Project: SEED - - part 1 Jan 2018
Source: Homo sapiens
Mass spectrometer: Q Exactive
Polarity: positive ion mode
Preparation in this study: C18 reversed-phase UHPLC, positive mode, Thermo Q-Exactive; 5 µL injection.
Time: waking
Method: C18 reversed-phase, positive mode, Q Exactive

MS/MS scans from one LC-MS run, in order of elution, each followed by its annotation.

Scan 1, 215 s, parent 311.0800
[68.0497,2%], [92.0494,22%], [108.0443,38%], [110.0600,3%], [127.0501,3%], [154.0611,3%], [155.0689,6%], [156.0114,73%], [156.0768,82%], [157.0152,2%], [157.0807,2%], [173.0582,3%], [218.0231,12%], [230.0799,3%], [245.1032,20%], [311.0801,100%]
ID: [M+H]+ of Sulfadimethoxine (C12H14N4O4S); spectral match. c1(N)ccc(S(=O)(=O)Nc2cc(OC)nc(OC)n2)cc1 The isomer Sulfadoxine (COc1ncnc(NS(=O)(=O)c2ccc(N)cc2)c1OC) fits about as well.
Peaks:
  311.0801 precursor
  245.1032 C12H13N4O2+ (H2O2S lost)
  218.0231 C6H8N3O4S+ (C6H7N lost)
  156.0768 C6H10N3O2+ (C6H5NO2S lost)
  156.0114 C6H6NO2S+ (C6H9N3O2 lost)
  154.0611 C6H8N3O2+ (C6H7NO2S lost)
  127.0501 C5H7N2O2+ (C7H8N2O2S lost)
  110.0600 C6H8NO+
  108.0443 C6H6NO+
  92.0494 C6H6N+

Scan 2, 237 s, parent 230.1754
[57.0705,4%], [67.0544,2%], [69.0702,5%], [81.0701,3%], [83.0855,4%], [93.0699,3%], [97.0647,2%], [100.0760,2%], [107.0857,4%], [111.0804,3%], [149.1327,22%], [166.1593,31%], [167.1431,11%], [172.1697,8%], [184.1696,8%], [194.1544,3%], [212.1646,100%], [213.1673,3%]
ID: Likely formula C12H23NO3 ([M+H]+, ion C12H24NO3+). Estimated probability 0.96.
Peaks:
  212.1646 C12H22NO2+ (H2O lost)
  184.1696 C11H22NO+ (CH2O2 lost)
  172.1697 C10H22NO+ (C2H2O2 lost)
  167.1431 C11H19O+ (CH5NO2 lost)
  166.1593 C11H20N+ (CH2O2 + H2O lost)
  149.1327 C11H17+ (CH7NO3 lost)
  69.0702 C5H9+ (C7H15NO3 lost)
Chance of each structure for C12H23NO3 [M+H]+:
  12-amino-12-oxododecanoic acid, NC(=O)CCCCCCCCCCC(=O)O (in silico): 0.21
  other: 0.79

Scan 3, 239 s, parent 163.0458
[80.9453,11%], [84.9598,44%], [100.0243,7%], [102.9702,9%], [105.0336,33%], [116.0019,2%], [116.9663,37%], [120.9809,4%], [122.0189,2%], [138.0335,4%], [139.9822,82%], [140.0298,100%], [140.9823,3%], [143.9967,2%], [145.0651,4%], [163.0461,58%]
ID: Unassigned.

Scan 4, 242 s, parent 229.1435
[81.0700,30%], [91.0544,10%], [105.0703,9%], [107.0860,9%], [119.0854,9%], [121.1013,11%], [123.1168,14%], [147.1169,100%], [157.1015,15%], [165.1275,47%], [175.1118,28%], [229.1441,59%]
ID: [M+H]+ of C12H20O4. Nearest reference: FA 12:2;O2; the fit is partial.
Peaks:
  229.1441 precursor
  175.1118 C12H15O+ (3 H2O lost)
  165.1275 C11H17O+ (CH2O2 + H2O lost)
  157.1015 C12H13+ (H8O4 lost)
  147.1169 C11H15+ (CH6O4 lost)
  123.1168 C9H15+ (C3H6O4 lost)
  121.1013 C9H13+ (C3H8O4 lost)
  119.0854 C9H11+ (C3H10O4 lost)
  107.0860 C8H11+ (C4H10O4 lost)
  105.0703 C8H9+ (C4H12O4 lost)
  91.0544 C7H7+ (C5H14O4 lost)
  81.0700 C6H9+ (C6H12O4 lost)

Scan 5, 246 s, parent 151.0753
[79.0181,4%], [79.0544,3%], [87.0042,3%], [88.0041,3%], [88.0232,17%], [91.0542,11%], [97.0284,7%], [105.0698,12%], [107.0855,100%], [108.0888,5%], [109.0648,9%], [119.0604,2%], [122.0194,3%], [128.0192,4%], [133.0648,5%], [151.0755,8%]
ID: Likely formula C9H10O2 ([M+H]+, ion C9H11O2+). Estimated probability 1.00.
Peaks:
  151.0755 precursor
  133.0648 C9H9O+ (H2O lost)
  109.0648 C7H9O+ (C2H2O lost)
  107.0855 C8H11+ (CO2 lost)
  105.0698 C8H9+ (CH2O2 lost)
  97.0284 C5H5O2+ (C4H6 lost)
  91.0542 C7H7+ (C2H4O2 lost)
Chance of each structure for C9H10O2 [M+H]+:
  3,4-Dimethylbenzoic acid, Cc1ccc(C(=O)O)cc1C: 0.21
  2,3-dimethylbenzoic acid, Cc1cccc(C(=O)O)c1C: 0.08
  3,5-dimethylbenzoic acid, Cc1cc(C)cc(C(=O)O)c1: 0.08
  2,4-dimethylbenzoic acid, Cc1ccc(C(=O)O)c(C)c1: 0.05
  other: 0.58

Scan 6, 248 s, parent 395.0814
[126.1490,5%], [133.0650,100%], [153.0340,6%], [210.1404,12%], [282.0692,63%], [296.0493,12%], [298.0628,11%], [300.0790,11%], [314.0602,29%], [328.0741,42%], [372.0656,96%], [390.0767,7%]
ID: Unassigned.

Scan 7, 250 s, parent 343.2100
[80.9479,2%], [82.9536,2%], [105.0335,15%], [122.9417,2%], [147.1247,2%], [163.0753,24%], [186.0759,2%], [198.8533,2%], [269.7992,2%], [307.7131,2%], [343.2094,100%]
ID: No confident match or formula.

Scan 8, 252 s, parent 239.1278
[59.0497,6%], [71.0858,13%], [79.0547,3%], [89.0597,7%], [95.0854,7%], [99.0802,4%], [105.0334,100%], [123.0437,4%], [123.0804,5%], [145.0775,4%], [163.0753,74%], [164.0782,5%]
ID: Likely formula C13H18O4 ([M+H]+, ion C13H19O4+). Estimated probability 0.96.
Peaks:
  163.0753 C10H11O2+ (C3H8O2 lost)
  123.0804 C8H11O+ (C5H8O3 lost)
  105.0334 C7H5O+ (C6H14O3 lost)
  99.0802 C6H11O+ (C7H8O3 lost)
  95.0854 C7H11+ (C6H8O4 lost)
  89.0597 C4H9O2+ (C9H10O2 lost)
  71.0858 C5H11+ (C8H8O4 lost)
  59.0497 C3H7O+ (C10H12O3 lost)
Chance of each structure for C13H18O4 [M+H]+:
  2-[2-(2-methoxyethoxy)ethoxy]-1-phenylethanone, COCCOCCOCC(=O)c1ccccc1: 0.14
  1-(2-hydroxypropoxy)propan-2-yl benzoate, CC(O)COCC(C)OC(=O)c1ccccc1: 0.09
  other: 0.77
